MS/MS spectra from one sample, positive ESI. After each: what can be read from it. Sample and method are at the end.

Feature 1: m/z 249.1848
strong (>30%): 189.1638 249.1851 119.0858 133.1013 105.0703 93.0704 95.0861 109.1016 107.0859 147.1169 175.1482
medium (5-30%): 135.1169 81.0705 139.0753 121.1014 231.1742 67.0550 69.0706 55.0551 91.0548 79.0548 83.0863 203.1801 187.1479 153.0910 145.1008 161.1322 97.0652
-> Composition C16H25O2+; not identified further. CE 27.5.
Peak formulas, by exact mass: 55.0551 C4H7+ | 67.0550 C5H7+ | 69.0706 C5H9+ | 79.0548 C6H7+ | 81.0705 C6H9+ | 83.0863 C6H11+ | 91.0548 C7H7+ | 93.0704 C7H9+ | 95.0861 C7H11+ | 97.0652 C6H9O+ | 105.0703 C8H9+ | 107.0859 C8H11+ | 109.1016 C8H13+ | 119.0858 C9H11+ | 121.1014 C9H13+ | 133.1013 C10H13+ | 135.1169 C10H15+ | 139.0753 C8H11O2+ | 145.1008 C11H13+ | 147.1169 C11H15+ | 153.0910 C9H13O2+ loss of C7H12 | 161.1322 C12H17+ loss of C4H8O2 | 175.1482 C13H19+ loss of C3H6O2 | 187.1479 C14H19+ loss of C2H6O2 | 189.1638 C14H21+ loss of C2H4O2 | 203.1801 C15H23+ loss of CH2O2 | 231.1742 C16H23O+ loss of H2O | 249.1851 precursor

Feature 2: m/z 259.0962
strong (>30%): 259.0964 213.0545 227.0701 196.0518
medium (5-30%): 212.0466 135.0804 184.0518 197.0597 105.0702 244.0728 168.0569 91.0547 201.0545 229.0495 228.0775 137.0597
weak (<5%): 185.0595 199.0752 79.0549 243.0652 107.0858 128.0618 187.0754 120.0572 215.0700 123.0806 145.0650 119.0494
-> Composition C15H15O4+; not identified further. CE 27.5.
Peak formulas, by exact mass: 79.0549 C6H7+ | 91.0547 C7H7+ | 105.0702 C8H9+ | 107.0858 C8H11+ | 123.0806 C8H11O+ | 135.0804 C9H11O+ | 137.0597 C8H9O2+ | 145.0650 C10H9O+ | 168.0569 C12H8O+• | 184.0518 C12H8O2+• | 185.0595 C12H9O2+ loss of C3H6O2 | 187.0754 C12H11O2+ loss of C3H4O2 | 196.0518 C13H8O2+• | 197.0597 C13H9O2+ loss of C2H6O2 | 199.0752 C13H11O2+ loss of C2H4O2 | 201.0545 C12H9O3+ loss of C3H6O | 212.0466 C13H8O3+• | 213.0545 C13H9O3+ loss of C2H6O | 215.0700 C13H11O3+ loss of C2H4O | 227.0701 C14H11O3+ loss of CH4O | 228.0775 C14H12O3+• | 229.0495 C13H9O4+ loss of C2H6 | 243.0652 C14H11O4+ loss of CH4 | 244.0728 C14H12O4+• | 259.0964 precursor

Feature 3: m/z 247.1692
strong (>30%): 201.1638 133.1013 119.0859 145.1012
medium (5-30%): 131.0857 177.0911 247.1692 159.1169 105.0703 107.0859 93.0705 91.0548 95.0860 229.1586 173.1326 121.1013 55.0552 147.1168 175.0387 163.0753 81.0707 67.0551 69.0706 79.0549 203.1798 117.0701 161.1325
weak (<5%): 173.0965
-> C16H23O2+; most likely C16H22O2 as [M+H]+. No structure assigned. CE 27.5.
Peak formulas, by exact mass: 55.0552 C4H7+ | 67.0551 C5H7+ | 69.0706 C5H9+ | 79.0549 C6H7+ | 81.0707 C6H9+ | 91.0548 C7H7+ | 93.0705 C7H9+ | 95.0860 C7H11+ | 105.0703 C8H9+ | 107.0859 C8H11+ | 117.0701 C9H9+ | 119.0859 C9H11+ | 121.1013 C9H13+ | 131.0857 C10H11+ | 133.1013 C10H13+ | 145.1012 C11H13+ | 147.1168 C11H15+ | 159.1169 C12H15+ loss of C4H8O2 | 161.1325 C12H17+ loss of C4H6O2 | 163.0753 C10H11O2+ loss of C6H12 | 173.0965 C12H13O+ loss of C4H10O | 173.1326 C13H17+ loss of C3H6O2 | 177.0911 C11H13O2+ loss of C5H10 | 201.1638 C15H21+ loss of CH2O2 | 203.1798 C15H23+ loss of CO2 | 229.1586 C16H21O+ loss of H2O | 247.1692 precursor

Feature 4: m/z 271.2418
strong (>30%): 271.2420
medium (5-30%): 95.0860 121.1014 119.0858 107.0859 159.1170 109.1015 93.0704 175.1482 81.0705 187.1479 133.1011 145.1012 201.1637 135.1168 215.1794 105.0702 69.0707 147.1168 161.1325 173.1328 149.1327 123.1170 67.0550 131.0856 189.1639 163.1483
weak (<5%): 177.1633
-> Composition C20H31+; not identified further. CE 27.5.
Peak formulas, by exact mass: 67.0550 C5H7+ | 69.0707 C5H9+ | 81.0705 C6H9+ | 93.0704 C7H9+ | 95.0860 C7H11+ | 105.0702 C8H9+ | 107.0859 C8H11+ | 109.1015 C8H13+ | 119.0858 C9H11+ | 121.1014 C9H13+ | 123.1170 C9H15+ | 131.0856 C10H11+ | 133.1011 C10H13+ | 135.1168 C10H15+ | 145.1012 C11H13+ | 147.1168 C11H15+ | 149.1327 C11H17+ | 159.1170 C12H15+ | 161.1325 C12H17+ | 163.1483 C12H19+ | 173.1328 C13H17+ loss of C7H14 | 175.1482 C13H19+ loss of C7H12 | 177.1633 C13H21+ loss of C7H10 | 187.1479 C14H19+ loss of C6H12 | 189.1639 C14H21+ loss of C6H10 | 201.1637 C15H21+ loss of C5H10 | 215.1794 C16H23+ loss of C4H8 | 271.2420 precursor

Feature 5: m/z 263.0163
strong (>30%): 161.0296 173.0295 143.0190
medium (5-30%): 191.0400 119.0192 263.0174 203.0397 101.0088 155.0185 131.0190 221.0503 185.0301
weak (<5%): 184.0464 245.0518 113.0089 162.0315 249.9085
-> Not annotated. CE 27.5.

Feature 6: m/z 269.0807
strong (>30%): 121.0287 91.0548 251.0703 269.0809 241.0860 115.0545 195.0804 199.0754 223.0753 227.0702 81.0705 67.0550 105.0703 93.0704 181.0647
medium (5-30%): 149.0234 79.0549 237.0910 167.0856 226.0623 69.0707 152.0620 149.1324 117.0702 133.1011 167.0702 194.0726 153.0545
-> Composition C16H13O4+; not identified further. CE 27.5.
Peak formulas, by exact mass: 67.0550 C5H7+ | 79.0549 C6H7+ | 91.0548 C7H7+ | 105.0703 C8H9+ | 115.0545 C9H7+ | 117.0702 C9H9+ | 121.0287 C7H5O2+ | 149.0234 C8H5O3+ | 152.0620 C12H8+• | 153.0545 C8H9O3+ | 167.0856 C13H11+ | 181.0647 C13H9O+ loss of C3H4O3 | 194.0726 C14H10O+• | 195.0804 C14H11O+ loss of C2H2O3 | 199.0754 C13H11O2+ loss of C3H2O2 | 223.0753 C15H11O2+ loss of CH2O2 | 226.0623 C14H10O3+• | 227.0702 C14H11O3+ loss of C2H2O | 241.0860 C15H13O3+ loss of CO | 251.0703 C16H11O3+ loss of H2O | 269.0809 precursor

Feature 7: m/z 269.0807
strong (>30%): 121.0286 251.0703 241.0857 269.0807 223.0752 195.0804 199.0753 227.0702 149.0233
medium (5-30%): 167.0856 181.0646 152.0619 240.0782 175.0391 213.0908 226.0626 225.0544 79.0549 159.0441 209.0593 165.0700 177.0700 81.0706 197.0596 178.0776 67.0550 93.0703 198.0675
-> Composition C16H13O4+; not identified further. CE 27.5.
Peak formulas, by exact mass: 67.0550 C5H7+ | 79.0549 C6H7+ | 121.0286 C7H5O2+ | 149.0233 C8H5O3+ | 152.0619 C12H8+• | 159.0441 C10H7O2+ | 165.0700 C13H9+ | 167.0856 C13H11+ | 175.0391 C10H7O3+ loss of C6H6O | 177.0700 C14H9+ loss of C2H4O4 | 178.0776 C14H10+• | 181.0646 C13H9O+ loss of C3H4O3 | 195.0804 C14H11O+ loss of C2H2O3 | 197.0596 C13H9O2+ loss of C3H4O2 | 198.0675 C13H10O2+• | 199.0753 C13H11O2+ loss of C3H2O2 | 209.0593 C14H9O2+ loss of C2H4O2 | 213.0908 C14H13O2+ loss of C2O2 | 223.0752 C15H11O2+ loss of CH2O2 | 225.0544 C14H9O3+ loss of C2H4O | 226.0626 C14H10O3+• | 227.0702 C14H11O3+ loss of C2H2O | 240.0782 C15H12O3+• | 241.0857 C15H13O3+ loss of CO | 251.0703 C16H11O3+ loss of H2O | 269.0807 precursor

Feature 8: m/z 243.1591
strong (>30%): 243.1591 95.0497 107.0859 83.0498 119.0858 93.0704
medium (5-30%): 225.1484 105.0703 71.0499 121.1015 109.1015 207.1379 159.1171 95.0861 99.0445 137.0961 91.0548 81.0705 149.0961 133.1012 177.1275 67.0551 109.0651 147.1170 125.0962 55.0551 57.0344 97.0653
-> Composition C13H23O4+; not identified further. CE 27.5.
Peak formulas, by exact mass: 55.0551 C4H7+ | 57.0344 C3H5O+ | 67.0551 C5H7+ | 71.0499 C4H7O+ | 81.0705 C6H9+ | 83.0498 C5H7O+ | 91.0548 C7H7+ | 93.0704 C7H9+ | 95.0497 C6H7O+ | 95.0861 C7H11+ | 97.0653 C6H9O+ | 99.0445 C5H7O2+ | 105.0703 C8H9+ | 107.0859 C8H11+ | 109.0651 C7H9O+ | 109.1015 C8H13+ | 119.0858 C9H11+ | 121.1015 C9H13+ | 125.0962 C8H13O+ | 133.1012 C10H13+ | 137.0961 C9H13O+ | 147.1170 C11H15+ loss of C2H8O4 | 149.0961 C10H13O+ loss of C3H10O3 | 159.1171 C12H15+ loss of CH8O4 | 177.1275 C12H17O+ loss of CH6O3 | 207.1379 C13H19O2+ loss of 2 H2O | 225.1484 C13H21O3+ loss of H2O | 243.1591 precursor

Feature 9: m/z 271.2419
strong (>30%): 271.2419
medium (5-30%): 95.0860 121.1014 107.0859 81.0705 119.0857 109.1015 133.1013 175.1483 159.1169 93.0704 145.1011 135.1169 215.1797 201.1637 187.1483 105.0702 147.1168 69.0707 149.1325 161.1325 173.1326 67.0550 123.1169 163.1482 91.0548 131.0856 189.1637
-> Composition C20H31+; not identified further. CE 27.5.
Peak formulas, by exact mass: 67.0550 C5H7+ | 69.0707 C5H9+ | 81.0705 C6H9+ | 91.0548 C7H7+ | 93.0704 C7H9+ | 95.0860 C7H11+ | 105.0702 C8H9+ | 107.0859 C8H11+ | 109.1015 C8H13+ | 119.0857 C9H11+ | 121.1014 C9H13+ | 123.1169 C9H15+ | 131.0856 C10H11+ | 133.1013 C10H13+ | 135.1169 C10H15+ | 145.1011 C11H13+ | 147.1168 C11H15+ | 149.1325 C11H17+ | 159.1169 C12H15+ | 161.1325 C12H17+ | 163.1482 C12H19+ | 173.1326 C13H17+ loss of C7H14 | 175.1483 C13H19+ loss of C7H12 | 187.1483 C14H19+ loss of C6H12 | 189.1637 C14H21+ loss of C6H10 | 201.1637 C15H21+ loss of C5H10 | 215.1797 C16H23+ loss of C4H8 | 271.2419 precursor

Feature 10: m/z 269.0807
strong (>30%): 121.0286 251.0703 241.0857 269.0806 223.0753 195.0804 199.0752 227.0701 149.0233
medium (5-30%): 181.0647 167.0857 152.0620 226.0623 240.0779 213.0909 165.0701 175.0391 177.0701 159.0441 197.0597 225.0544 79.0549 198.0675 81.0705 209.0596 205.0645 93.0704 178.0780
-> Composition C16H13O4+; not identified further. CE 27.5.
Peak formulas, by exact mass: 79.0549 C6H7+ | 121.0286 C7H5O2+ | 149.0233 C8H5O3+ | 152.0620 C12H8+• | 159.0441 C10H7O2+ | 165.0701 C13H9+ | 167.0857 C13H11+ | 175.0391 C10H7O3+ loss of C6H6O | 177.0701 C14H9+ loss of C2H4O4 | 178.0780 C14H10+• | 181.0647 C13H9O+ loss of C3H4O3 | 195.0804 C14H11O+ loss of C2H2O3 | 197.0597 C13H9O2+ loss of C3H4O2 | 198.0675 C13H10O2+• | 199.0752 C13H11O2+ loss of C3H2O2 | 205.0645 C15H9O+ loss of CH2O2 + H2O | 209.0596 C14H9O2+ loss of C2H4O2 | 213.0909 C14H13O2+ loss of C2O2 | 223.0753 C15H11O2+ loss of CH2O2 | 225.0544 C14H9O3+ loss of C2H4O | 226.0623 C14H10O3+• | 227.0701 C14H11O3+ loss of C2H2O | 240.0779 C15H12O3+• | 241.0857 C15H13O3+ loss of CO | 251.0703 C16H11O3+ loss of H2O | 269.0806 precursor

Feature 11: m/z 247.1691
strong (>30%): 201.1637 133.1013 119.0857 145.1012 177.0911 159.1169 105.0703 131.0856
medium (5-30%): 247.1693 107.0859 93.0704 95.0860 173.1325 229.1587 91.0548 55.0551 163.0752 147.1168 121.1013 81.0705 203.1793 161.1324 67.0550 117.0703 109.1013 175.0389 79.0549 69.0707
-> C16H23O2+; most likely C16H22O2 as [M+H]+. No structure assigned. CE 27.5.
Peak formulas, by exact mass: 55.0551 C4H7+ | 67.0550 C5H7+ | 69.0707 C5H9+ | 79.0549 C6H7+ | 81.0705 C6H9+ | 91.0548 C7H7+ | 93.0704 C7H9+ | 95.0860 C7H11+ | 105.0703 C8H9+ | 107.0859 C8H11+ | 109.1013 C8H13+ | 117.0703 C9H9+ | 119.0857 C9H11+ | 121.1013 C9H13+ | 131.0856 C10H11+ | 133.1013 C10H13+ | 145.1012 C11H13+ | 147.1168 C11H15+ | 159.1169 C12H15+ loss of C4H8O2 | 161.1324 C12H17+ loss of C4H6O2 | 163.0752 C10H11O2+ loss of C6H12 | 173.1325 C13H17+ loss of C3H6O2 | 177.0911 C11H13O2+ loss of C5H10 | 201.1637 C15H21+ loss of CH2O2 | 203.1793 C15H23+ loss of CO2 | 229.1587 C16H21O+ loss of H2O | 247.1693 precursor

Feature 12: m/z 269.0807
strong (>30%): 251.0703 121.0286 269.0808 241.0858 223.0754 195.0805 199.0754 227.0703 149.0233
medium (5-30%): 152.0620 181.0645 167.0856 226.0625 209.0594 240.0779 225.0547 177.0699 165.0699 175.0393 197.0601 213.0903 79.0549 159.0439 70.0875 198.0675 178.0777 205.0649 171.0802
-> Composition C16H13O4+; not identified further. CE 27.5.
Peak formulas, by exact mass: 79.0549 C6H7+ | 121.0286 C7H5O2+ | 149.0233 C8H5O3+ | 152.0620 C12H8+• | 159.0439 C10H7O2+ | 165.0699 C13H9+ | 167.0856 C13H11+ | 171.0802 C12H11O+ loss of C4H2O3 | 175.0393 C10H7O3+ loss of C6H6O | 177.0699 C14H9+ loss of C2H4O4 | 181.0645 C13H9O+ loss of C3H4O3 | 195.0805 C14H11O+ loss of C2H2O3 | 197.0601 C13H9O2+ loss of C3H4O2 | 199.0754 C13H11O2+ loss of C3H2O2 | 205.0649 C15H9O+ loss of CH2O2 + H2O | 209.0594 C14H9O2+ loss of C2H4O2 | 213.0903 C14H13O2+ loss of C2O2 | 223.0754 C15H11O2+ loss of CH2O2 | 225.0547 C14H9O3+ loss of C2H4O | 226.0625 C14H10O3+• | 227.0703 C14H11O3+ loss of C2H2O | 240.0779 C15H12O3+• | 241.0858 C15H13O3+ loss of CO | 251.0703 C16H11O3+ loss of H2O | 269.0808 precursor

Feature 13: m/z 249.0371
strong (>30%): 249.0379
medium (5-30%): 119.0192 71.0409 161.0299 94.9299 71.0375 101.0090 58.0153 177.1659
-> Unknown. CE 27.5.

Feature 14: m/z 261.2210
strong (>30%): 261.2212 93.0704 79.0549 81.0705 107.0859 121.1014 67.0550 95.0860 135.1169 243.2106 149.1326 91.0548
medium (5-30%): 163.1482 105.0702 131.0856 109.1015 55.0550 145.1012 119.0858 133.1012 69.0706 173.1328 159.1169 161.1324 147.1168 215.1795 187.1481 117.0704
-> Composition C18H29O+; not identified further. CE 27.5.
Peak formulas, by exact mass: 55.0550 C4H7+ | 67.0550 C5H7+ | 69.0706 C5H9+ | 79.0549 C6H7+ | 81.0705 C6H9+ | 91.0548 C7H7+ | 93.0704 C7H9+ | 95.0860 C7H11+ | 105.0702 C8H9+ | 107.0859 C8H11+ | 109.1015 C8H13+ | 117.0704 C9H9+ | 119.0858 C9H11+ | 121.1014 C9H13+ | 131.0856 C10H11+ | 133.1012 C10H13+ | 135.1169 C10H15+ | 145.1012 C11H13+ | 147.1168 C11H15+ | 149.1326 C11H17+ | 159.1169 C12H15+ | 161.1324 C12H17+ | 163.1482 C12H19+ loss of C6H10O | 173.1328 C13H17+ loss of C5H12O | 187.1481 C14H19+ loss of C4H10O | 215.1795 C16H23+ loss of C2H6O | 243.2106 C18H27+ loss of H2O | 261.2212 precursor

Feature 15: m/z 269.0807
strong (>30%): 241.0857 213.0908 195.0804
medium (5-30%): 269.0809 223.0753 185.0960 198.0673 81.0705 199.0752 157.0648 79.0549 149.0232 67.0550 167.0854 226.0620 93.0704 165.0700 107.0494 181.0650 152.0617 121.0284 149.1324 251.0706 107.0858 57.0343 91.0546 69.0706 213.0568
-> Composition C16H13O4+; not identified further. CE 27.5.
Peak formulas, by exact mass: 57.0343 C3H5O+ | 67.0550 C5H7+ | 79.0549 C6H7+ | 91.0546 C7H7+ | 107.0494 C7H7O+ | 121.0284 C7H5O2+ | 149.0232 C8H5O3+ | 157.0648 C11H9O+ | 165.0700 C13H9+ | 167.0854 C13H11+ | 181.0650 C13H9O+ loss of C3H4O3 | 185.0960 C13H13O+ loss of C3O3 | 195.0804 C14H11O+ loss of C2H2O3 | 198.0673 C13H10O2+• | 199.0752 C13H11O2+ loss of C3H2O2 | 213.0908 C14H13O2+ loss of C2O2 | 223.0753 C15H11O2+ loss of CH2O2 | 226.0620 C14H10O3+• | 241.0857 C15H13O3+ loss of CO | 251.0706 C16H11O3+ loss of H2O | 269.0809 precursor

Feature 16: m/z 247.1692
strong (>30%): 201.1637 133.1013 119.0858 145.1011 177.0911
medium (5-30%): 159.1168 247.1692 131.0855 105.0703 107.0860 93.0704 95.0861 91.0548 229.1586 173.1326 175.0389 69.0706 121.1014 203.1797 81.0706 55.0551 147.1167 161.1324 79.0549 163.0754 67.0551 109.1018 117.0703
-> C16H23O2+; most likely C16H22O2 as [M+H]+. No structure assigned. CE 27.5.
Peak formulas, by exact mass: 55.0551 C4H7+ | 67.0551 C5H7+ | 69.0706 C5H9+ | 79.0549 C6H7+ | 81.0706 C6H9+ | 91.0548 C7H7+ | 93.0704 C7H9+ | 95.0861 C7H11+ | 105.0703 C8H9+ | 107.0860 C8H11+ | 109.1018 C8H13+ | 117.0703 C9H9+ | 119.0858 C9H11+ | 121.1014 C9H13+ | 131.0855 C10H11+ | 133.1013 C10H13+ | 145.1011 C11H13+ | 147.1167 C11H15+ | 159.1168 C12H15+ loss of C4H8O2 | 161.1324 C12H17+ loss of C4H6O2 | 163.0754 C10H11O2+ loss of C6H12 | 173.1326 C13H17+ loss of C3H6O2 | 177.0911 C11H13O2+ loss of C5H10 | 201.1637 C15H21+ loss of CH2O2 | 203.1797 C15H23+ loss of CO2 | 229.1586 C16H21O+ loss of H2O | 247.1692 precursor

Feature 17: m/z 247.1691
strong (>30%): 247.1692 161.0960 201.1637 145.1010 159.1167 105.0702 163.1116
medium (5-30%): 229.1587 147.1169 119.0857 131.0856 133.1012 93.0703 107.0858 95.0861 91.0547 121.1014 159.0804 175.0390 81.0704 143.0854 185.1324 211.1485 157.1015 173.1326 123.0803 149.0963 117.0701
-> Composition C16H23O2+; not identified further. CE 27.5.
Peak formulas, by exact mass: 81.0704 C6H9+ | 91.0547 C7H7+ | 93.0703 C7H9+ | 95.0861 C7H11+ | 105.0702 C8H9+ | 107.0858 C8H11+ | 117.0701 C9H9+ | 119.0857 C9H11+ | 121.1014 C9H13+ | 123.0803 C8H11O+ | 131.0856 C10H11+ | 133.1012 C10H13+ | 143.0854 C11H11+ | 145.1010 C11H13+ | 147.1169 C11H15+ | 149.0963 C10H13O+ loss of C6H10O | 157.1015 C12H13+ loss of C4H10O2 | 159.0804 C11H11O+ loss of C5H12O | 159.1167 C12H15+ loss of C4H8O2 | 161.0960 C11H13O+ loss of C5H10O | 163.1116 C11H15O+ loss of C5H8O | 173.1326 C13H17+ loss of C3H6O2 | 185.1324 C14H17+ loss of C2H6O2 | 201.1637 C15H21+ loss of CH2O2 | 211.1485 C16H19+ loss of 2 H2O | 229.1587 C16H21O+ loss of H2O | 247.1692 precursor

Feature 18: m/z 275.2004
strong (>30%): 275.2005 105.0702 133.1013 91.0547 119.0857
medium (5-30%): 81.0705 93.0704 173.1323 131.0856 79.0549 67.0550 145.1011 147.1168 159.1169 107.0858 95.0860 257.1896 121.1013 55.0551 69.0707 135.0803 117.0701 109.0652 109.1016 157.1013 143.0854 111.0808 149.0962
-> Composition C18H27O2+; not identified further. Class: Fatty Acyls. CE 27.5.
Peak formulas, by exact mass: 55.0551 C4H7+ | 67.0550 C5H7+ | 69.0707 C5H9+ | 79.0549 C6H7+ | 81.0705 C6H9+ | 91.0547 C7H7+ | 93.0704 C7H9+ | 95.0860 C7H11+ | 105.0702 C8H9+ | 107.0858 C8H11+ | 109.0652 C7H9O+ | 109.1016 C8H13+ | 111.0808 C7H11O+ | 117.0701 C9H9+ | 119.0857 C9H11+ | 121.1013 C9H13+ | 131.0856 C10H11+ | 133.1013 C10H13+ | 135.0803 C9H11O+ | 143.0854 C11H11+ | 145.1011 C11H13+ | 147.1168 C11H15+ | 149.0962 C10H13O+ | 157.1013 C12H13+ | 159.1169 C12H15+ | 173.1323 C13H17+ | 257.1896 C18H25O+ loss of H2O | 275.2005 precursor

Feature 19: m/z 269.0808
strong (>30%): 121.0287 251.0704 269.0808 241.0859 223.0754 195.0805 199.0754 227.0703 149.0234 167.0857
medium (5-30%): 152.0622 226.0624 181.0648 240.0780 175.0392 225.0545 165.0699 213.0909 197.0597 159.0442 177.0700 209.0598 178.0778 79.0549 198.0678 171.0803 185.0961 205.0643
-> Composition C16H13O4+; not identified further. CE 27.5.
Peak formulas, by exact mass: 79.0549 C6H7+ | 121.0287 C7H5O2+ | 149.0234 C8H5O3+ | 152.0622 C12H8+• | 159.0442 C10H7O2+ | 165.0699 C13H9+ | 167.0857 C13H11+ | 171.0803 C12H11O+ loss of C4H2O3 | 175.0392 C10H7O3+ loss of C6H6O | 177.0700 C14H9+ loss of C2H4O4 | 178.0778 C14H10+• | 181.0648 C13H9O+ loss of C3H4O3 | 185.0961 C13H13O+ loss of C3O3 | 195.0805 C14H11O+ loss of C2H2O3 | 197.0597 C13H9O2+ loss of C3H4O2 | 198.0678 C13H10O2+• | 199.0754 C13H11O2+ loss of C3H2O2 | 205.0643 C15H9O+ loss of CH2O2 + H2O | 209.0598 C14H9O2+ loss of C2H4O2 | 213.0909 C14H13O2+ loss of C2O2 | 223.0754 C15H11O2+ loss of CH2O2 | 225.0545 C14H9O3+ loss of C2H4O | 226.0624 C14H10O3+• | 227.0703 C14H11O3+ loss of C2H2O | 240.0780 C15H12O3+• | 241.0859 C15H13O3+ loss of CO | 251.0704 C16H11O3+ loss of H2O | 269.0808 precursor

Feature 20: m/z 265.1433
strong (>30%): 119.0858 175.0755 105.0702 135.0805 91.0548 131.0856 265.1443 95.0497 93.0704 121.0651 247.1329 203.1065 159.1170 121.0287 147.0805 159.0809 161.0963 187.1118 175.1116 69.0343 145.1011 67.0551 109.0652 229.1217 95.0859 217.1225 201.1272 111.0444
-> Composition C15H21O4+; not identified further. CE 27.5.
Peak formulas, by exact mass: 67.0551 C5H7+ | 69.0343 C4H5O+ | 91.0548 C7H7+ | 93.0704 C7H9+ | 95.0497 C6H7O+ | 95.0859 C7H11+ | 105.0702 C8H9+ | 109.0652 C7H9O+ | 111.0444 C6H7O2+ | 119.0858 C9H11+ | 121.0287 C7H5O2+ | 121.0651 C8H9O+ | 131.0856 C10H11+ | 135.0805 C9H11O+ | 145.1011 C11H13+ | 147.0805 C10H11O+ | 159.0809 C11H11O+ | 159.1170 C12H15+ | 161.0963 C11H13O+ | 175.0755 C11H11O2+ loss of C4H10O2 | 175.1116 C12H15O+ loss of C3H6O3 | 187.1118 C13H15O+ loss of C2H6O3 | 201.1272 C14H17O+ loss of CH2O2 + H2O | 203.1065 C13H15O2+ loss of C2H6O2 | 217.1225 C14H17O2+ loss of CH4O2 | 229.1217 C15H17O2+ loss of 2 H2O | 247.1329 C15H19O3+ loss of H2O | 265.1443 precursor

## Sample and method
Study organism: Carya illinoinensis
MS platform: Q Exactive
Data set: Reference metabolome of Carya illinoinensis, several tissues, redundant spectra removed
